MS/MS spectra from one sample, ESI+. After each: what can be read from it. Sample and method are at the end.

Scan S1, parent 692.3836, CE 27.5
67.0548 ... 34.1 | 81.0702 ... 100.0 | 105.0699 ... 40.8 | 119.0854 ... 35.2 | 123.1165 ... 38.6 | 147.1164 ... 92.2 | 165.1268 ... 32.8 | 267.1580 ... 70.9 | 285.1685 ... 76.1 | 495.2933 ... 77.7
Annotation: Likely formula C33H54O14 ([M+NH4]+, ion C33H58NO14+). (p = 0.98).
Peak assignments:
67.0548 = C5H7+
81.0702 = C6H9+
105.0699 = C8H9+
119.0854 = C9H11+
123.1165 = C9H15+
147.1164 = C11H15+
165.1268 = C11H17O+
267.1580 = C15H23O4+
285.1685 = C15H25O5+
495.2933 = C27H43O8+

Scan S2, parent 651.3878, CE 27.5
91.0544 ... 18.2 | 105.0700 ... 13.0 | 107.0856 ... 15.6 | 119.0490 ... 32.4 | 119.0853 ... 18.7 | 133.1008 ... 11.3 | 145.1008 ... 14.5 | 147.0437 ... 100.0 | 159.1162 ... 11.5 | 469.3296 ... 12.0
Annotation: Likely formula C39H54O8 ([M+H]+, ion C39H55O8+). (p = 0.98).
Peak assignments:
91.0544 = C7H7+
105.0700 = C8H9+
107.0856 = C8H11+
119.0490 = C8H7O+
119.0853 = C9H11+
133.1008 = C10H13+
145.1008 = C11H13+
147.0437 = C9H7O2+
159.1162 = C12H15+
469.3296 = C30H45O4+

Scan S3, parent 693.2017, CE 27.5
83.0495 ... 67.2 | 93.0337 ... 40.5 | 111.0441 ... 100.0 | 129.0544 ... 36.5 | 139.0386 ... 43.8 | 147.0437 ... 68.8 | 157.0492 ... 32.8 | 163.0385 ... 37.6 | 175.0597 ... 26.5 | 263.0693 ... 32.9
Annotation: Likely formula C32H36O17 ([M+H]+, ion C32H37O17+). (p = 0.94).
Peak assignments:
83.0495 = C5H7O+
93.0337 = C6H5O+
111.0441 = C6H7O2+
129.0544 = C6H9O3+
139.0386 = C7H7O3+
147.0437 = C9H7O2+
157.0492 = C7H9O4+
163.0385 = C9H7O3+
175.0597 = C7H11O5+
263.0693 = C17H11O3+

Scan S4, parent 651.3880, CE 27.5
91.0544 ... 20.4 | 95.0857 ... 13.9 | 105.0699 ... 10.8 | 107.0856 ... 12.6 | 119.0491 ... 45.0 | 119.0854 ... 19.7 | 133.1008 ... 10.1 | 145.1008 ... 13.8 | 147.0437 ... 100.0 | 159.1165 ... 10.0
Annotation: Likely formula C39H54O8 ([M+H]+, ion C39H55O8+). (p = 0.98).
Peak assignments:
91.0544 = C7H7+
95.0857 = C7H11+
105.0699 = C8H9+
107.0856 = C8H11+
119.0491 = C8H7O+
119.0854 = C9H11+
133.1008 = C10H13+
145.1008 = C11H13+
147.0437 = C9H7O2+
159.1165 = C12H15+

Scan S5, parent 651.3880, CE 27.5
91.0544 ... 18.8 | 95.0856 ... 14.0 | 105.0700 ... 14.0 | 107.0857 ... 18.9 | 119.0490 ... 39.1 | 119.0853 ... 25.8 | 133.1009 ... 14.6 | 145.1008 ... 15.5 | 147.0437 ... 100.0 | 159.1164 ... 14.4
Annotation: Likely formula C39H54O8 ([M+H]+, ion C39H55O8+). (p = 0.98).
Peak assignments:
91.0544 = C7H7+
95.0856 = C7H11+
105.0700 = C8H9+
107.0857 = C8H11+
119.0490 = C8H7O+
119.0853 = C9H11+
133.1009 = C10H13+
145.1008 = C11H13+
147.0437 = C9H7O2+
159.1164 = C12H15+

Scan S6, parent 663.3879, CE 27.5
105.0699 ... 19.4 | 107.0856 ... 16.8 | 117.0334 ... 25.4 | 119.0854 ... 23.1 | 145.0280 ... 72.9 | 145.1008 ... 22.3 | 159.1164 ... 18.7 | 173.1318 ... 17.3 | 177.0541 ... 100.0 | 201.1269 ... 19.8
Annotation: Likely formula C40H54O8 ([M+H]+, ion C40H55O8+). (p = 0.82).
Peak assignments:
105.0699 = C8H9+
107.0856 = C8H11+
117.0334 = C8H5O+
119.0854 = C9H11+
145.0280 = C9H5O2+
145.1008 = C11H13+
159.1164 = C12H15+
173.1318 = C13H17+
177.0541 = C10H9O3+
201.1269 = C14H17O+

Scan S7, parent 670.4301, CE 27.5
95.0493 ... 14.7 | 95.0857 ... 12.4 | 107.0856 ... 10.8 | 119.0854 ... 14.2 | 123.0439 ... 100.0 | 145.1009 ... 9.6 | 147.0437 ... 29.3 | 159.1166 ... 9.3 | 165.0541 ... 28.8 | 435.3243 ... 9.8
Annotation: Likely formula C39H56O8 ([M+NH4]+, ion C39H60NO8+). (p = 0.96).
Peak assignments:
95.0493 = C6H7O+
95.0857 = C7H11+
107.0856 = C8H11+
119.0854 = C9H11+
123.0439 = C7H7O2+
145.1009 = C11H13+
147.0437 = C9H7O2+
159.1166 = C12H15+
165.0541 = C9H9O3+
435.3243 = C30H43O2+

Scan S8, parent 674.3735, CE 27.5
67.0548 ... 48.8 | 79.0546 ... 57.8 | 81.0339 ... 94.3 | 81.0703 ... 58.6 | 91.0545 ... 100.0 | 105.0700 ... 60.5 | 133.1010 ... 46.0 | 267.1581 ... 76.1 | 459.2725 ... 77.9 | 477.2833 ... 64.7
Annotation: Likely formula C33H52O13 ([M+NH4]+, ion C33H56NO13+). (p = 0.91).
Peak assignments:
67.0548 = C5H7+
79.0546 = C6H7+
81.0339 = C5H5O+
81.0703 = C6H9+
91.0545 = C7H7+
105.0700 = C8H9+
133.1010 = C10H13+
267.1581 = C15H23O4+
477.2833 = C27H41O7+

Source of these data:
Species named by the depositors: Nerium oleander
MS platform: Q Exactive
Study: Reference metabolome of Nerium oleander, several tissues, redundant spectra removed
